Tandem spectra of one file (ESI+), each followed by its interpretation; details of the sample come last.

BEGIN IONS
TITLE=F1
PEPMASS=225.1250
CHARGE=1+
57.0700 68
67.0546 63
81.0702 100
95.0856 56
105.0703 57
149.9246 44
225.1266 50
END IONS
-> Ion formula C14H18NaO+; adduct and structure open. This ion alone may not settle the call. Confidence 0.98. Elutes at 10.0 min. Collision energy 35.
Peak formulas, by exact mass: 57.0700 = C4H9+ (loss of C10H9NaO) | 67.0546 = C5H7+ (loss of C9H11NaO) | 81.0702 = C6H9+ (loss of C8H9NaO) | 95.0856 = C7H11+ (loss of C7H7NaO) | 105.0703 = C8H9+ (loss of C6H9NaO) | 225.1266 = precursor

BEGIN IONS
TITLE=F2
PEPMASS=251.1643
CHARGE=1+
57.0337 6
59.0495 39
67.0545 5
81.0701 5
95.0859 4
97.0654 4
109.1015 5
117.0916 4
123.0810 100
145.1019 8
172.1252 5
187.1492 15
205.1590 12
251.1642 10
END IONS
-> Ion formula C15H23O3+; adduct and structure open. Confidence 1.00. Elutes at 10.0 min. Collision energy 35.
Peak formulas, by exact mass: 57.0337 = C3H5O+ (loss of C12H18O2) | 59.0495 = C3H7O+ (loss of C12H16O2) | 67.0545 = C5H7+ (loss of C10H16O3) | 81.0701 = C6H9+ (loss of C9H14O3) | 109.1015 = C8H13+ (loss of C7H10O3) | 117.0916 = C6H13O2+ (loss of C9H10O) | 123.0810 = C8H11O+ (loss of C7H12O2) | 145.1019 = C11H13+ (loss of C4H10O3) | 187.1492 = C14H19+ (loss of CH2O2 + H2O) | 205.1590 = C14H21O+ (loss of CH2O2) | 251.1642 = precursor

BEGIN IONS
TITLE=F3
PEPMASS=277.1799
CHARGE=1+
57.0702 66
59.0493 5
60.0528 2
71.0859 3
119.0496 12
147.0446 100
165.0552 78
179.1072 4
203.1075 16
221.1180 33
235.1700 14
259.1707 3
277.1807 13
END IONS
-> Ion formula C17H25O3+; adduct and structure open. Likely class: Cinnamic acids and derivatives. Confidence 1.00. Elutes at 10.0 min. Collision energy 35.
Peak formulas, by exact mass: 57.0702 = C4H9+ | 59.0493 = C3H7O+ | 119.0496 = C8H7O+ (loss of C9H18O2) | 147.0446 = C9H7O2+ (loss of C8H18O) | 165.0552 = C9H9O3+ (loss of C8H16) | 203.1075 = C13H15O2+ (loss of C4H10O) | 221.1180 = C13H17O3+ (loss of C4H8) | 235.1700 = C15H23O2+ (loss of C2H2O) | 277.1807 = precursor

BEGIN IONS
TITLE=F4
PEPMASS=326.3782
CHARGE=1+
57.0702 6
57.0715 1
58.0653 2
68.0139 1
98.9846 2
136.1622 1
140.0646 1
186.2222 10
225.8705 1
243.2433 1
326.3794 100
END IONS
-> Didecyl-dimethylammonium, CCCCCCCCCC[N+](C)(C)CCCCCCCCCC or a close isomer (C22H48N, [M]+). Likely class: Organonitrogen compounds. Confidence 0.90. Elutes at 10.0 min. Collision energy 35.
Chance of each structure for C22H48N [M]+: Didecyl-dimethylammonium, CCCCCCCCCC[N+](C)(C)CCCCCCCCCC: 0.90 | something else: 0.10
Peak formulas, by exact mass: 57.0702 = C4H9+ | 58.0653 = C3H8N+ | 186.2222 = C12H28N+ (loss of C10H20) | 326.3794 = precursor

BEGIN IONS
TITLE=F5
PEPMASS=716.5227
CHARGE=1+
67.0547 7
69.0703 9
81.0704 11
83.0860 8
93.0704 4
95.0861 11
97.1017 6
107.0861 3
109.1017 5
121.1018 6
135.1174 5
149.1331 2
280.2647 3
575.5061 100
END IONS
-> Level 3: PE 34:2 | C39H74NO8P | [M+H]+. Sum composition; the individual chains are not resolved. Elutes at 10.1 min. Collision energy 35.
Peak formulas, by exact mass: 67.0547 = C5H7+ | 69.0703 = C5H9+ | 81.0704 = C6H9+ | 83.0860 = C6H11+ | 95.0861 = C7H11+ | 97.1017 = C7H13+ | 109.1017 = C8H13+ | 121.1018 = C9H13+ | 135.1174 = C10H15+ | 575.5061 = C37H67O4+ (loss of C2H8NO4P)

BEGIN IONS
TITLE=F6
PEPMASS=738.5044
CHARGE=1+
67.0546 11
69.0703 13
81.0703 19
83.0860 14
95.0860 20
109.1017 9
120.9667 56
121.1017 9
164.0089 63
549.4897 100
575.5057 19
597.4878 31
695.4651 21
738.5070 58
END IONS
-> Ion C39H74NNaO8P+, likely [M+Na]+ of C39H74NO8P; structure open. Confidence 0.93. Elutes at 10.1 min. Collision energy 35.
Peak formulas, by exact mass: 67.0546 = C5H7+ | 69.0703 = C5H9+ | 81.0703 = C6H9+ | 83.0860 = C6H11+ | 95.0860 = C7H11+ | 109.1017 = C8H13+ | 121.1017 = C9H13+ | 164.0089 = C2H8NNaO4P+ | 575.5057 = C37H67O4+ (loss of C2H7NNaO4P) | 597.4878 = C37H66NaO4+ (loss of C2H8NO4P) | 695.4651 = C37H69NaO8P+ (loss of C2H5N) | 738.5070 = precursor

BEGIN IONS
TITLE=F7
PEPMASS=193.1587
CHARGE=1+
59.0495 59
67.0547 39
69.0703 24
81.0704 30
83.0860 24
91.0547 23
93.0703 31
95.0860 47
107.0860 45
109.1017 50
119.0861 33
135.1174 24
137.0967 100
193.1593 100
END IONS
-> Ion formula C13H21O+; adduct and structure open. Confidence 1.00. Elutes at 10.1 min. Collision energy 35.
Peak formulas, by exact mass: 59.0495 = C3H7O+ (loss of C10H14) | 67.0547 = C5H7+ (loss of C8H14O) | 69.0703 = C5H9+ (loss of C8H12O) | 81.0704 = C6H9+ (loss of C7H12O) | 83.0860 = C6H11+ (loss of C7H10O) | 91.0547 = C7H7+ (loss of C6H14O) | 93.0703 = C7H9+ (loss of C6H12O) | 95.0860 = C7H11+ (loss of C6H10O) | 107.0860 = C8H11+ (loss of C5H10O) | 109.1017 = C8H13+ (loss of C5H8O) | 119.0861 = C9H11+ (loss of C4H10O) | 135.1174 = C10H15+ (loss of C3H6O) | 137.0967 = C9H13O+ (loss of C4H8) | 193.1593 = precursor

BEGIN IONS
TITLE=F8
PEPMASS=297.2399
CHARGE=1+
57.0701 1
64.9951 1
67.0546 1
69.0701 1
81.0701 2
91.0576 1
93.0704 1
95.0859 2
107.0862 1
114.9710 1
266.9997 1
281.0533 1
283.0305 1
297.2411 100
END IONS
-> Ion C16H34NaO3+, likely [M+Na]+ of C16H34O3; structure open. This ion alone may not settle the call. Confidence 0.92. Elutes at 10.1 min. Collision energy 35.
Peak formulas, by exact mass: 57.0701 = C4H9+ | 67.0546 = C5H7+ | 69.0701 = C5H9+ | 81.0701 = C6H9+ | 93.0704 = C7H9+ | 95.0859 = C7H11+ | 107.0862 = C8H11+ (loss of C8H23NaO3) | 297.2411 = precursor

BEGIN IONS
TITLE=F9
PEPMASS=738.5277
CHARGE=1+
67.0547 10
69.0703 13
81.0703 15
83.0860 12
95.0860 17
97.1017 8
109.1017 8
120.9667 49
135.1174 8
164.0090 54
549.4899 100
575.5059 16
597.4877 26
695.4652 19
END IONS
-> Ion C38H77NO10P+, likely [M+NH4]+ of C38H73O10P; structure open. Confidence 0.94. Elutes at 10.1 min. Collision energy 35.
Peak formulas, by exact mass: 67.0547 = C5H7+ | 69.0703 = C5H9+ | 81.0703 = C6H9+ | 83.0860 = C6H11+ | 95.0860 = C7H11+ | 97.1017 = C7H13+ | 109.1017 = C8H13+ | 135.1174 = C10H15+ | 549.4899 = C35H65O4+ (loss of C3H12NO6P) | 575.5059 = C37H67O4+ (loss of CH10NO6P) | 597.4877 = C32H70O7P+ (loss of C6H7NO3)

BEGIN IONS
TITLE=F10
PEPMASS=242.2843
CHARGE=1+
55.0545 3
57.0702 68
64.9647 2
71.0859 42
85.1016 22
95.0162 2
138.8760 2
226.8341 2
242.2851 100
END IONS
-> Ion formula C16H36N+; adduct and structure open. Confidence 1.00. Elutes at 10.2 min. Collision energy 35.
Peak formulas, by exact mass: 55.0545 = C4H7+ (loss of C12H29N) | 57.0702 = C4H9+ (loss of C12H27N) | 71.0859 = C5H11+ (loss of C11H25N) | 85.1016 = C6H13+ (loss of C10H23N) | 242.2851 = precursor

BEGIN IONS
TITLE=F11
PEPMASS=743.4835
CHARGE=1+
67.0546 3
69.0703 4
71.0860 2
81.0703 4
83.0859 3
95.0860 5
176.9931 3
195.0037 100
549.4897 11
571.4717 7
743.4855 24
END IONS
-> Ion C38H73NaO10P+, likely [M+Na]+ of C38H73O10P; structure open. Confidence 0.99. Elutes at 10.3 min. Collision energy 35.
Peak formulas, by exact mass: 81.0703 = C6H9+ | 95.0860 = C7H11+ | 195.0037 = C3H9NaO6P+ | 571.4717 = C35H64NaO4+ (loss of C3H9O6P) | 743.4855 = precursor

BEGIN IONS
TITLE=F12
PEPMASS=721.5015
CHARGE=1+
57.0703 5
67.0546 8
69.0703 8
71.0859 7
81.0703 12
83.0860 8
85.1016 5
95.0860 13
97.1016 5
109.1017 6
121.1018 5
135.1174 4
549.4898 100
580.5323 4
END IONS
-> Ion C38H74O10P+, likely [M+H]+ of C38H73O10P; structure open. Confidence 0.97. Elutes at 10.3 min. Collision energy 35.
Peak formulas, by exact mass: 57.0703 = C4H9+ | 67.0546 = C5H7+ | 69.0703 = C5H9+ | 71.0859 = C5H11+ | 81.0703 = C6H9+ | 83.0860 = C6H11+ | 85.1016 = C6H13+ | 95.0860 = C7H11+ | 97.1016 = C7H13+ | 109.1017 = C8H13+ | 121.1018 = C9H13+ | 549.4898 = C35H65O4+ (loss of C3H9O6P)

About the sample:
Sample origin: Vibrio cholerae
MS platform: Thermo Fusion Orbitrap
Run details: method: rp pos; strain: N16961 background; material: bacterial cells; sample source: Bacterial origin; factor: mutanat
Project: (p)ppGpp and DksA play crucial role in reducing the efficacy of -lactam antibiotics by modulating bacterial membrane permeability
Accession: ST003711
